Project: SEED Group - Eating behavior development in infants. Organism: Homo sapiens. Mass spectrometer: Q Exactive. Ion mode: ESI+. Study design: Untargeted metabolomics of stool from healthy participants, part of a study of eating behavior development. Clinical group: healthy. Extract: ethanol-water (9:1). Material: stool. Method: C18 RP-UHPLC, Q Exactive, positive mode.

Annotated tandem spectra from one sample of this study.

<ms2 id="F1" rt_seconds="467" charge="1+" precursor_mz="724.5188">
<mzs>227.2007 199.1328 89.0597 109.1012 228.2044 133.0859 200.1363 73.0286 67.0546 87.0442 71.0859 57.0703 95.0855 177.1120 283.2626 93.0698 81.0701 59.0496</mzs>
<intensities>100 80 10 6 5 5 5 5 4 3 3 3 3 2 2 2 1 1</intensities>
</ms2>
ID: C37H74NO12+; most likely C37H70O12 as [M+NH4]+. No structure assigned.
Assigned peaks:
  67.0546 C5H7+
  73.0286 C3H5O2+
  89.0597 C4H9O2+
  109.1012 C8H13+
  199.1328 C11H19O3+
  227.2007 C14H27O2+

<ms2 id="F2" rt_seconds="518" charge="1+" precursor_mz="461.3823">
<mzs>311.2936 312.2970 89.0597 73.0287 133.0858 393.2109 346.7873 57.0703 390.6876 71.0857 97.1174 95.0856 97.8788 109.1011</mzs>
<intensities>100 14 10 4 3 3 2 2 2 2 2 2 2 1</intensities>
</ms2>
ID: C26H53O6+; most likely C26H52O6 as [M+H]+. No structure assigned.
Assigned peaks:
  311.2936 C20H39O2+
Ranked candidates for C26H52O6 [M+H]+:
  2-[2-[2-(2-hydroxyethoxy)ethoxy]ethoxy]ethyl octadecanoate, CCCCCCCCCCCCCCCCCC(=O)OCCOCCOCCOCCO (0.49)
  none of these (0.51)

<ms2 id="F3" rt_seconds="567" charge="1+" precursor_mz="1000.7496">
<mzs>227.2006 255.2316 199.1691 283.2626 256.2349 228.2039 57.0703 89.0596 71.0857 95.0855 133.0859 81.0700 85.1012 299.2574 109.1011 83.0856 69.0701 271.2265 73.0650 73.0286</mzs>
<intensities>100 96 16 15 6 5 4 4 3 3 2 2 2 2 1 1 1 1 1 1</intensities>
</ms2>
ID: Unassigned.

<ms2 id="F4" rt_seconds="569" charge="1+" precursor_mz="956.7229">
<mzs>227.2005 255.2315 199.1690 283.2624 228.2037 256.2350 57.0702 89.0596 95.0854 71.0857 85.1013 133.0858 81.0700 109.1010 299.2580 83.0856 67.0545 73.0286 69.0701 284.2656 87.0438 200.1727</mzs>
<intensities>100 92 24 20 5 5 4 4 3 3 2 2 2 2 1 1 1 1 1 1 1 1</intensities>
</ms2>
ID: C50H102NO15+; most likely C50H98O15 as [M+NH4]+. No structure assigned.
Assigned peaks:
  199.1690 C12H23O2+
  227.2005 C14H27O2+
  255.2315 C16H31O2+
  283.2624 C18H35O2+
Ranked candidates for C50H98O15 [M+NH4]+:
  CCCCCCCCCCCCCC(=O)OCCOCCOCCOCCOCCOCCOCCOCCOCCOCCOCCOCCOC(=O)CCCCCCCCCCC (in silico) (0.22)
  none of these (0.78)
